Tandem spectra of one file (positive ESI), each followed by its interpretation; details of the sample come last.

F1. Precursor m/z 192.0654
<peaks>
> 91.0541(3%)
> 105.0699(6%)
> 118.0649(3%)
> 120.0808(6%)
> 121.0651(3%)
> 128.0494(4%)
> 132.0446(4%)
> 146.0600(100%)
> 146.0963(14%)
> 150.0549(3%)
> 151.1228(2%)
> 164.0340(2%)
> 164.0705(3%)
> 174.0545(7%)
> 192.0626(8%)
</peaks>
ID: Likely formula C10H9NO3 ([M+H]+, ion C10H10NO3+). Retention 0.1 min.
Ranked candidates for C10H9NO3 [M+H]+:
(2-oxo-2,3-dihydro-1H-indol-3-yl)acetic acid, O=C(O)CC1C(O)=Nc2ccccc21 (0.42)
5-hydroxyindole-3-acetic acid, O=C(O)Cc1c[nH]c2ccc(O)cc12 (0.10)
none of these (0.48)
Peaks:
174.0545 = C10H8NO2+ loss of H2O
146.0600 = C9H8NO+ loss of CH2O2
120.0808 = C8H10N+ loss of C2O3
105.0699 = C8H9+ loss of C2HNO3

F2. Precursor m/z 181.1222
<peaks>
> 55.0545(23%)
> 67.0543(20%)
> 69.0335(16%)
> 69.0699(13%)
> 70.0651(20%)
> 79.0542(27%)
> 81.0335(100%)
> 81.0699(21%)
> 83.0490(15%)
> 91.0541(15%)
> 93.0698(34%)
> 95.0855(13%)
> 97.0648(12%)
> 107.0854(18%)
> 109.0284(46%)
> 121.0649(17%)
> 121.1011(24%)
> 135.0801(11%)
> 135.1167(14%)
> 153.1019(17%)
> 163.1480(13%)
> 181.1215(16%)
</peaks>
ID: Formula only (level 4): ion C11H17O2+; adduct uncertain. Retention 0.2 min.
Peaks:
181.1215 = precursor
135.1167 = C10H15+ loss of CH2O2
135.0801 = C9H11O+ loss of C2H6O
121.1011 = C9H13+ loss of C2H4O2
121.0649 = C8H9O+ loss of C3H8O
109.0284 = C6H5O2+ loss of C5H12
107.0854 = C8H11+ loss of C3H6O2
97.0648 = C6H9O+ loss of C5H8O
95.0855 = C7H11+ loss of C4H6O2
93.0698 = C7H9+ loss of C4H8O2
91.0541 = C7H7+ loss of C4H10O2
83.0490 = C5H7O+ loss of C6H10O
81.0699 = C6H9+ loss of C5H8O2
81.0335 = C5H5O+ loss of C6H12O
79.0542 = C6H7+ loss of C5H10O2
69.0699 = C5H9+ loss of C6H8O2
69.0335 = C4H5O+ loss of C7H12O
67.0543 = C5H7+ loss of C6H10O2
55.0545 = C4H7+ loss of C7H10O2

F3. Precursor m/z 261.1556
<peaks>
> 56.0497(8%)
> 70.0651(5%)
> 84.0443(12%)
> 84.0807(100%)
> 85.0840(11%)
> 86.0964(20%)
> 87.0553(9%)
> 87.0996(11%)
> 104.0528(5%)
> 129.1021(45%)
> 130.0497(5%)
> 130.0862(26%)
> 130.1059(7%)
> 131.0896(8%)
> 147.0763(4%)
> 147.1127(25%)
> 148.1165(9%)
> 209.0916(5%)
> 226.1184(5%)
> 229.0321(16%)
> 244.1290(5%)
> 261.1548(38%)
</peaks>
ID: Likely formula C10H20N4O4 ([M+H]+, ion C10H21N4O4+). Likely class: Carboxylic acids and derivatives. Retention 0.3 min.
Ranked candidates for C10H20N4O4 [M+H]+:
Asparaginyl-Lysine, NCCCCC(NC(=O)C(N)CC(N)=O)C(=O)O (0.26)
glycylglycyllysine, NCCCCC(NC(=O)CNC(=O)CN)C(=O)O (0.04)
none of these (0.70)
Peaks:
261.1548 = precursor
244.1290 = C10H18N3O4+ loss of NH3
226.1184 = C10H16N3O3+ loss of H2O + NH3
147.1127 = C6H15N2O2+ loss of C4H6N2O2
147.0763 = C5H11N2O3+ loss of C5H10N2O
130.0862 = C6H12NO2+ loss of C4H9N3O2
130.0497 = C5H8NO3+ loss of C5H13N3O
129.1021 = C6H13N2O+ loss of C4H8N2O3
87.0553 = C3H7N2O+ loss of C7H14N2O3
86.0964 = C5H12N+ loss of C5H9N3O4
84.0807 = C5H10N+ loss of C5H11N3O4
84.0443 = C4H6NO+ loss of C6H15N3O3
70.0651 = C4H8N+ loss of C6H13N3O4
56.0497 = C3H6N+

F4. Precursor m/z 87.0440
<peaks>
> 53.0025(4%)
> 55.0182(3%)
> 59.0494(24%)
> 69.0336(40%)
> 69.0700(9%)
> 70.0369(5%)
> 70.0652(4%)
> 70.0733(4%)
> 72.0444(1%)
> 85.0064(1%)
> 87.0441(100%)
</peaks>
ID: Likely formula C4H6O2 ([M+H]+, ion C4H7O2+). Retention 0.1 min.
Ranked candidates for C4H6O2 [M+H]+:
gamma-Butyrolactone, O=C1CCCO1 (0.12)
Cyclopropane carboxylic acid, O=C(O)C1CC1 (0.03)
CC(=O)C(C)=O (0.03)
none of these (0.82)
Peaks:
87.0441 = precursor
69.0336 = C4H5O+ loss of H2O
59.0494 = C3H7O+ loss of CO
55.0182 = C3H3O+ loss of CH4O
53.0025 = C3HO+ loss of CH6O

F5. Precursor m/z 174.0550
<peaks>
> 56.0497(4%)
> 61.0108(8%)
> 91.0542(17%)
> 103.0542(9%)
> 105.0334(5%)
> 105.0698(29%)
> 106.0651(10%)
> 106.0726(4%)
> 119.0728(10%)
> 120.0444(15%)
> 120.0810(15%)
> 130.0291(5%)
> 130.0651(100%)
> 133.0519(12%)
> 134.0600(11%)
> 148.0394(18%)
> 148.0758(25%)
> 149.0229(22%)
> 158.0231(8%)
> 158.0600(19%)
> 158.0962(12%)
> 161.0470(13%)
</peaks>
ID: Composition C10H8NO2+; not identified further. Retention 0.1 min.
Peaks:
161.0470 = C9H7NO2+•
148.0394 = C8H6NO2+ loss of C2H2
133.0519 = C8H7NO+•
130.0651 = C9H8N+ loss of CO2
120.0444 = C7H6NO+ loss of C3H2O
105.0334 = C7H5O+ loss of C3H3NO
103.0542 = C8H7+ loss of C2HNO2
91.0542 = C7H7+ loss of C3HNO2

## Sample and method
MS platform: Q Exactive
Study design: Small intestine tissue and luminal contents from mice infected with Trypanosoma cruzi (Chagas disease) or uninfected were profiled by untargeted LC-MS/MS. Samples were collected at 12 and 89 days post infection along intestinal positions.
Run type: pooled QC
Method: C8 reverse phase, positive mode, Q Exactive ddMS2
Study: Mice GIMap Small-Intestine Positive
MassIVE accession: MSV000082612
